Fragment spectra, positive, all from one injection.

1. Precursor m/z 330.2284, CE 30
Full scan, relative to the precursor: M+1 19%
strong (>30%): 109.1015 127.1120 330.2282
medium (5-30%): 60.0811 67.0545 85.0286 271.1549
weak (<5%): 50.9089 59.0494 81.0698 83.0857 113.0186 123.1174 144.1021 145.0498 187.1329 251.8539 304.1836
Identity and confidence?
Likely formula C17H31NO5 ([M+H]+, ion C17H32NO5+). Confidence 0.90. Retention time: 311 s.
Peak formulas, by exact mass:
  60.0811 = C3H10N+
  67.0545 = C5H7+
  85.0286 = C4H5O2+
  109.1015 = C8H13+
  127.1120 = C8H15O+
  144.1021 = C7H14NO2+ loss of C10H18O3
  271.1549 = C14H23O5+ loss of C3H9N
  330.2282 = C17H32NO5+ precursor

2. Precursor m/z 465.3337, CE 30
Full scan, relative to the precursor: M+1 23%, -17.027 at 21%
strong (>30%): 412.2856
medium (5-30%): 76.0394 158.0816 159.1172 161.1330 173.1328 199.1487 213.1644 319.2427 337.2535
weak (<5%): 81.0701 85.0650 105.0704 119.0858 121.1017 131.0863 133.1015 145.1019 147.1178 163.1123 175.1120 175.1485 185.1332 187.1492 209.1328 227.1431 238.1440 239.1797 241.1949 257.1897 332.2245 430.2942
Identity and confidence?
Composition C26H45N2O5+; not identified further. Likely class: Steroids and steroid derivatives. Confidence 0.99. Retention time: 314 s.
Structure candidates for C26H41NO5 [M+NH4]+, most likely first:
  CC(CCC(=O)NCC(=O)O)C1CCC2C3C(O)C=C4CC(O)CCC4(C)C3CCC12C: 37%
  not listed: 63%
Peak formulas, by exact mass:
  76.0394 = C2H6NO2+
  81.0701 = C6H9+
  158.0816 = C7H12NO3+
  159.1172 = C12H15+
  161.1330 = C12H17+
  173.1328 = C13H17+
  175.1485 = C13H19+
  199.1487 = C15H19+
  213.1644 = C16H21+
  319.2427 = C24H31+ loss of C2H14N2O5
  337.2535 = C24H33O+ loss of C2H12N2O4
  412.2856 = C26H38NO3+ loss of 2 H2O + NH3

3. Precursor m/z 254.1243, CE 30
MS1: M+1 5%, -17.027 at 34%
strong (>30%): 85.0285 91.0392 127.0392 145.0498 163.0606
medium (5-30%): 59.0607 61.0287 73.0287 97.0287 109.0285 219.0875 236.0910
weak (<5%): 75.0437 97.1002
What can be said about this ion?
Likely formula C9H16O7 ([M+NH4]+, ion C9H20NO7+). Confidence 0.94. Retention time: 314 s.
Structure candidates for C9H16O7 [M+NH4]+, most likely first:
  CC(=O)COC1OC(CO)C(O)C(O)C1O: 14%
  2-(hydroxymethyl)-6-(oxiran-2-ylmethoxy)oxane-3,4,5-triol, OCC1OC(OCC2CO2)C(O)C(O)C1O: 8%
  COC1COC2C(O1)OC(CO)C(O)C2O: 3%
  not listed: 75%
Peak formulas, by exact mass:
  61.0287 = C2H5O2+ loss of C7H15NO5
  73.0287 = C3H5O2+ loss of C6H15NO5
  75.0437 = C3H7O2+ loss of C6H13NO5
  85.0285 = C4H5O2+ loss of C5H15NO5
  91.0392 = C3H7O3+ loss of C6H13NO4
  97.0287 = C5H5O2+ loss of C4H15NO5
  109.0285 = C6H5O2+ loss of C3H15NO5
  127.0392 = C6H7O3+ loss of C3H13NO4
  145.0498 = C6H9O4+ loss of C3H11NO3
  163.0606 = C6H11O5+ loss of C3H9NO2
  219.0875 = C9H15O6+ loss of H2O + NH3

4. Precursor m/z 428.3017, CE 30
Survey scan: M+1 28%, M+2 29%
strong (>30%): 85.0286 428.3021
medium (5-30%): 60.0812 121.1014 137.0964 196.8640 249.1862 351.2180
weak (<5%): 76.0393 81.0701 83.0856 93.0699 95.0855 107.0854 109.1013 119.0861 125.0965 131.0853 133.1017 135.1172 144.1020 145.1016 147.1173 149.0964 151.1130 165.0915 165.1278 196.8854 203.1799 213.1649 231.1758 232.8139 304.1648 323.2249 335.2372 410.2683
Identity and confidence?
[M+H]+ of CAR 16:2;O2, C23H41NO6 (rule-based lipid annotation). Only the carbons, unsaturation and extra oxygens of the chain are known. Retention time: 315 s.
Peak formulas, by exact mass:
  60.0812 = C3H10N+
  76.0393 = C2H6NO2+
  81.0701 = C6H9+
  83.0856 = C6H11+
  85.0286 = C4H5O2+
  93.0699 = C7H9+
  95.0855 = C7H11+
  107.0854 = C8H11+
  109.1013 = C8H13+
  119.0861 = C9H11+
  121.1014 = C9H13+
  125.0965 = C8H13O+
  131.0853 = C10H11+
  133.1017 = C10H13+
  135.1172 = C10H15+
  137.0964 = C9H13O+
  144.1020 = C7H14NO2+
  145.1016 = C11H13+
  147.1173 = C11H15+
  165.0915 = C10H13O2+
  203.1799 = C15H23+
  213.1649 = C16H21+
  231.1758 = C16H23O+ loss of C7H19NO5
  249.1862 = C16H25O2+ loss of C7H17NO4
  351.2180 = C20H31O5+ loss of C3H11NO
  428.3021 = C23H42NO6+ precursor

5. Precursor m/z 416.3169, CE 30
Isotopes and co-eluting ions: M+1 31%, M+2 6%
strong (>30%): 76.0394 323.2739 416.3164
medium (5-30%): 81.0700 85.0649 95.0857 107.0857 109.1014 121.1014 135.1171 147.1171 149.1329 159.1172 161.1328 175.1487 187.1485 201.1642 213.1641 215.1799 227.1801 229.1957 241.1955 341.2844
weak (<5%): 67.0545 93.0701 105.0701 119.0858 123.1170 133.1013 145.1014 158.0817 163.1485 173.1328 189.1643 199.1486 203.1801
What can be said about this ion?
Composition C26H42NO3+; not identified further. Confidence 1.00. Retention time: 321 s.
Peak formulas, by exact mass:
  76.0394 = C2H6NO2+
  81.0700 = C6H9+
  85.0649 = C5H9O+
  93.0701 = C7H9+
  95.0857 = C7H11+
  107.0857 = C8H11+
  109.1014 = C8H13+
  119.0858 = C9H11+
  121.1014 = C9H13+
  133.1013 = C10H13+
  135.1171 = C10H15+
  147.1171 = C11H15+
  149.1329 = C11H17+
  159.1172 = C12H15+
  161.1328 = C12H17+
  175.1487 = C13H19+
  187.1485 = C14H19+
  189.1643 = C14H21+
  201.1642 = C15H21+
  213.1641 = C16H21+
  215.1799 = C16H23+
  227.1801 = C17H23+ loss of C9H19NO3
  229.1957 = C17H25+ loss of C9H17NO3
  241.1955 = C18H25+ loss of C8H17NO3
  323.2739 = C24H35+ loss of C2H7NO3
  341.2844 = C24H37O+ loss of C2H5NO2
  416.3164 = C26H42NO3+ precursor

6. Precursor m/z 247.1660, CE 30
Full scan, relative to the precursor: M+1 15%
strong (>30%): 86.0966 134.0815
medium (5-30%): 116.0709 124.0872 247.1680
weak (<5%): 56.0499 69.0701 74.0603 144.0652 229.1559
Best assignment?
Likely formula C11H22N2O4 ([M+H]+, ion C11H23N2O4+). Likely class: Carboxylic acids and derivatives. Confidence 0.99. Retention time: 322 s.
Structure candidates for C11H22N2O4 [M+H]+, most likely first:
  CCC(C)C(N)C(=O)NC(C(=O)OC)C(C)O (in silico): 10%
  not listed: 90%
Peak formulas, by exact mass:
  69.0701 = C5H9+ loss of C6H14N2O4
  86.0966 = C5H12N+ loss of C6H11NO4
  116.0709 = C5H10NO2+ loss of C6H13NO2
  134.0815 = C5H12NO3+ loss of C6H11NO
  229.1559 = C11H21N2O3+ loss of H2O
  247.1680 = C11H23N2O4+ precursor

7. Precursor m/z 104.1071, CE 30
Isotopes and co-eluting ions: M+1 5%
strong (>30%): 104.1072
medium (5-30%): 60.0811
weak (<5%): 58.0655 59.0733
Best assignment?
Composition C5H14NO+; not identified further. Likely class: Organonitrogen compounds. Possibly formed in the source. Confidence 1.00. Retention time: 322 s.
Peak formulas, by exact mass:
  58.0655 = C3H8N+ loss of C2H6O
  60.0811 = C3H10N+ loss of C2H4O
  104.1072 = C5H14NO+ precursor

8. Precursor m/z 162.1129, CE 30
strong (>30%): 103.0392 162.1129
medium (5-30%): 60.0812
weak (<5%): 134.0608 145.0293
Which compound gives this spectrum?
Composition C7H16NO3+; not identified further. Confidence 1.00. Retention time: 323 s.
Peak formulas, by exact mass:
  60.0812 = C3H10N+ loss of C4H6O3
  103.0392 = C4H7O3+ loss of C3H9N
  162.1129 = C7H16NO3+ precursor

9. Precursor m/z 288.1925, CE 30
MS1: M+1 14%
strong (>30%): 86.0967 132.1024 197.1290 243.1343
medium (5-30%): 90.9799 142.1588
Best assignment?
Composition C13H26N3O4+; not identified further. Confidence 0.99. Retention time: 325 s.
Peak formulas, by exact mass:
  86.0967 = C5H12N+
  132.1024 = C6H14NO2+ loss of C7H12N2O2
  142.1588 = C9H20N+ loss of C4H6N2O4
  197.1290 = C10H17N2O2+ loss of C3H9NO2
  243.1343 = C11H19N2O4+ loss of C2H7N

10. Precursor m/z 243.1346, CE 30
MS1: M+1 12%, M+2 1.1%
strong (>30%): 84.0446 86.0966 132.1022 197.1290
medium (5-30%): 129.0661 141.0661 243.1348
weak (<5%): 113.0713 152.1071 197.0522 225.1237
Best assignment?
Composition C11H19N2O4+; not identified further. Likely class: Carboxylic acids and derivatives. Possibly formed in the source. Confidence 1.00. Retention time: 326 s.
Peak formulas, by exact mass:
  84.0446 = C4H6NO+ loss of C7H13NO3
  86.0966 = C5H12N+ loss of C6H7NO4
  129.0661 = C5H9N2O2+ loss of C6H10O2
  132.1022 = C6H14NO2+ loss of C5H5NO2
  141.0661 = C6H9N2O2+ loss of C5H10O2
  197.1290 = C10H17N2O2+ loss of CH2O2
  243.1348 = C11H19N2O4+ precursor

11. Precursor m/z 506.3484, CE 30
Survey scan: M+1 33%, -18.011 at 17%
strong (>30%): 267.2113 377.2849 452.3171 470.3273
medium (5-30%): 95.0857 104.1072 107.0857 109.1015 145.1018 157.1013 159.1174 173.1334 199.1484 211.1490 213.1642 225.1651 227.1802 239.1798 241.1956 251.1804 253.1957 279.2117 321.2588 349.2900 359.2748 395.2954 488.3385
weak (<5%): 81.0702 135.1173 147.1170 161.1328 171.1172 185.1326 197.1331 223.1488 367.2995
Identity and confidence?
Composition C29H48NO6+; not identified further. Confidence 0.99. Retention time: 326 s.
Peak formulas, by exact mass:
  81.0702 = C6H9+
  95.0857 = C7H11+
  104.1072 = C5H14NO+
  107.0857 = C8H11+
  109.1015 = C8H13+
  135.1173 = C10H15+
  145.1018 = C11H13+
  147.1170 = C11H15+
  157.1013 = C12H13+
  159.1174 = C12H15+
  161.1328 = C12H17+
  171.1172 = C13H15+
  173.1334 = C13H17+
  185.1326 = C14H17+
  197.1331 = C15H17+
  199.1484 = C15H19+
  211.1490 = C16H19+
  213.1642 = C16H21+
  223.1488 = C17H19+
  225.1651 = C17H21+
  227.1802 = C17H23+
  239.1798 = C18H23+
  241.1956 = C18H25+
  251.1804 = C19H23+
  253.1957 = C19H25+
  267.2113 = C20H27+
  349.2900 = C26H37+ loss of C3H11NO6
  359.2748 = C27H35+ loss of C2H13NO6
  367.2995 = C26H39O+ loss of C3H9NO5
  377.2849 = C27H37O+ loss of C2H11NO5
  395.2954 = C27H39O2+ loss of C2H9NO4
  452.3171 = C29H42NO3+ loss of 3 H2O
  470.3273 = C29H44NO4+ loss of 2 H2O
  488.3385 = C29H46NO5+ loss of H2O

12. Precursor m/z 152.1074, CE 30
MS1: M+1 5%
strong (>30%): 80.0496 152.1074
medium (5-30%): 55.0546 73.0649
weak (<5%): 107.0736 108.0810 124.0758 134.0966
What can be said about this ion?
Likely formula C9H14NO ([M]+, ion C9H14NO+). Likely class: Pyridines and derivatives. Confidence 0.78. Retention time: 326 s.
Structure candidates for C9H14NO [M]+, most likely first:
  4-pyridin-1-ium-1-ylbutan-1-ol, OCCCC[n+]1ccccc1: 11%
  CC(O)CC[n+]1ccccc1 (in silico): 6%
  1-pyridin-1-ium-1-ylbutan-2-ol, CCC(O)C[n+]1ccccc1: 3%
  not listed: 80%
Peak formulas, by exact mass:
  55.0546 = C4H7+ loss of C5H7NO
  73.0649 = C4H9O+ loss of C5H5N
  80.0496 = C5H6N+ loss of C4H8O
  152.1074 = C9H14NO+ precursor

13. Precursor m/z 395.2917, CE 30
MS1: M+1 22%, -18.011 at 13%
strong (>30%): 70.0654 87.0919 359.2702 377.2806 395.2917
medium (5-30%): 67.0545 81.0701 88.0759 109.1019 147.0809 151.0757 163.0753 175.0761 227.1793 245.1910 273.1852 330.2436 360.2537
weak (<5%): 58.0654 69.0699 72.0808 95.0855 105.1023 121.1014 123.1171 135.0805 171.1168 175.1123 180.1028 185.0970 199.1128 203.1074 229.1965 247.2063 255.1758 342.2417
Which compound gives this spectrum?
Likely formula C22H38N2O4 ([M+H]+, ion C22H39N2O4+). Confidence 0.84. Retention time: 326 s.
Peak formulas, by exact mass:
  67.0545 = C5H7+
  70.0654 = C4H8N+
  81.0701 = C6H9+
  87.0919 = C4H11N2+
  88.0759 = C4H10NO+
  109.1019 = C8H13+
  123.1171 = C9H15+
  147.0809 = C10H11O+
  151.0757 = C9H11O2+
  163.0753 = C10H11O2+
  175.0761 = C11H11O2+
  245.1910 = C17H25O+ loss of C5H14N2O3
  330.2436 = C21H32NO2+ loss of CH7NO2
  359.2702 = C22H35N2O2+ loss of 2 H2O
  360.2537 = C22H34NO3+ loss of H2O + NH3
  377.2806 = C22H37N2O3+ loss of H2O
  395.2917 = C22H39N2O4+ precursor

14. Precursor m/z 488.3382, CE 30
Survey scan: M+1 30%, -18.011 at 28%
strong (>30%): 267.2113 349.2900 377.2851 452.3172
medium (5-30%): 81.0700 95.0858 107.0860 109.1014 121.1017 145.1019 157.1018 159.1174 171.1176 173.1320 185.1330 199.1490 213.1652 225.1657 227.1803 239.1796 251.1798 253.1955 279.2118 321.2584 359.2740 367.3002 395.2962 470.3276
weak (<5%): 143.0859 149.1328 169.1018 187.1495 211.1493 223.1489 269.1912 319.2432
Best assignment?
Composition C29H46NO5+; not identified further. Confidence 0.99. Retention time: 327 s.
Peak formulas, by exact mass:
  81.0700 = C6H9+
  95.0858 = C7H11+
  107.0860 = C8H11+
  109.1014 = C8H13+
  121.1017 = C9H13+
  143.0859 = C11H11+
  145.1019 = C11H13+
  149.1328 = C11H17+
  157.1018 = C12H13+
  159.1174 = C12H15+
  169.1018 = C13H13+
  171.1176 = C13H15+
  173.1320 = C13H17+
  185.1330 = C14H17+
  187.1495 = C14H19+
  199.1490 = C15H19+
  211.1493 = C16H19+
  213.1652 = C16H21+
  223.1489 = C17H19+
  227.1803 = C17H23+
  239.1796 = C18H23+
  251.1798 = C19H23+
  253.1955 = C19H25+
  267.2113 = C20H27+
  269.1912 = C19H25O+
  279.2118 = C21H27+
  321.2584 = C24H33+ loss of C5H13NO5
  349.2900 = C26H37+ loss of C3H9NO5
  359.2740 = C27H35+ loss of C2H11NO5
  367.3002 = C26H39O+ loss of C3H7NO4
  377.2851 = C27H37O+ loss of C2H9NO4
  395.2962 = C27H39O2+ loss of C2H7NO3
  452.3172 = C29H42NO3+ loss of 2 H2O
  470.3276 = C29H44NO4+ loss of H2O

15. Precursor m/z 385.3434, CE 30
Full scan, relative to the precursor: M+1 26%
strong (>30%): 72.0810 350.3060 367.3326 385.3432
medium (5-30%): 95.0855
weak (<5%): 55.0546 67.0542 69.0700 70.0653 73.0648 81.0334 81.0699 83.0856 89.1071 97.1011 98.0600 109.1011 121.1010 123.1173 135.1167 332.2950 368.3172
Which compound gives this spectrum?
Likely formula C22H44N2O3 ([M+H]+, ion C22H45N2O3+). Confidence 0.97. Retention time: 328 s.
Peak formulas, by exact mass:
  72.0810 = C4H10N+
  95.0855 = C7H11+
  350.3060 = C22H40NO2+ loss of H2O + NH3
  367.3326 = C22H43N2O2+ loss of H2O
  368.3172 = C22H42NO3+ loss of NH3
  385.3432 = C22H45N2O3+ precursor

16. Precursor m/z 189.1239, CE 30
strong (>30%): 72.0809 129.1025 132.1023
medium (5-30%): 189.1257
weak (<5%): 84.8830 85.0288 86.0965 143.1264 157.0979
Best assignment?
Likely formula C8H16N2O3 ([M+H]+, ion C8H17N2O3+). Likely class: Carboxylic acids and derivatives. Confidence 0.95. Retention time: 329 s.
Peak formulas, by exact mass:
  72.0809 = C4H10N+ loss of C4H7NO3
  129.1025 = C6H13N2O+ loss of C2H4O2
  132.1023 = C6H14NO2+ loss of C2H3NO
  157.0979 = C7H13N2O2+ loss of CH4O
  189.1257 = C8H17N2O3+ precursor

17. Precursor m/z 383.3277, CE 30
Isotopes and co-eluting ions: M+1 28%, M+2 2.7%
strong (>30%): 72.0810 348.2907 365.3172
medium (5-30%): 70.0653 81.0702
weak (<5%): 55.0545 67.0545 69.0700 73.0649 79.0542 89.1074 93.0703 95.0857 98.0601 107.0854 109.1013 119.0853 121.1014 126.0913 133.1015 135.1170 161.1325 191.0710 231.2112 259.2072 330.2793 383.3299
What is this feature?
Likely formula C22H42N2O3 ([M+H]+, ion C22H43N2O3+). Confidence 0.98. Retention time: 329 s.
Peak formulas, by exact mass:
  70.0653 = C4H8N+
  72.0810 = C4H10N+
  81.0702 = C6H9+
  95.0857 = C7H11+
  348.2907 = C22H38NO2+ loss of H2O + NH3
  365.3172 = C22H41N2O2+ loss of H2O
  383.3299 = C22H43N2O3+ precursor

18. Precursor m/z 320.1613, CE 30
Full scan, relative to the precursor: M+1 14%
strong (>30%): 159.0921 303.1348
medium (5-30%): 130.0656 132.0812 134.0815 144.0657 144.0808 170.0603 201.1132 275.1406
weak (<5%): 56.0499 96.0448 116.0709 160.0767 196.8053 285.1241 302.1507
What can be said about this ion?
Level 3: related to the [M+H]+ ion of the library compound, CC(C)(NC(=O)C(N)Cc1c[nH]c2ccccc12)C(=O)O, with +CH2O (+30.0106 Da). 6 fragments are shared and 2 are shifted. So [M+H]+ of C16H21N3O4. The scaffold is a hypothesis. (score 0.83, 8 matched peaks). Retention time: 330 s.
Peak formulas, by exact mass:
  130.0656 = C9H8N+ loss of C7H14N2O4
  132.0812 = C9H10N+ loss of C7H12N2O4
  144.0808 = C10H10N+ loss of C6H12N2O4
  159.0921 = C10H11N2+ loss of C6H11NO4
  160.0767 = C10H10NO+ loss of C6H12N2O3
  170.0603 = C11H8NO+ loss of C5H14N2O3
  275.1406 = C15H19N2O3+ loss of CH3NO
  303.1348 = C16H19N2O4+ loss of NH3

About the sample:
Organism or sample type: Homo sapiens
Acquired on: Thermo Q Exactive Plus Orbitrap
Material: jejunum lumen supernatant
Method: HILIC, positive mode
Time: time point 11
Sample: factor: Time point 11
Study: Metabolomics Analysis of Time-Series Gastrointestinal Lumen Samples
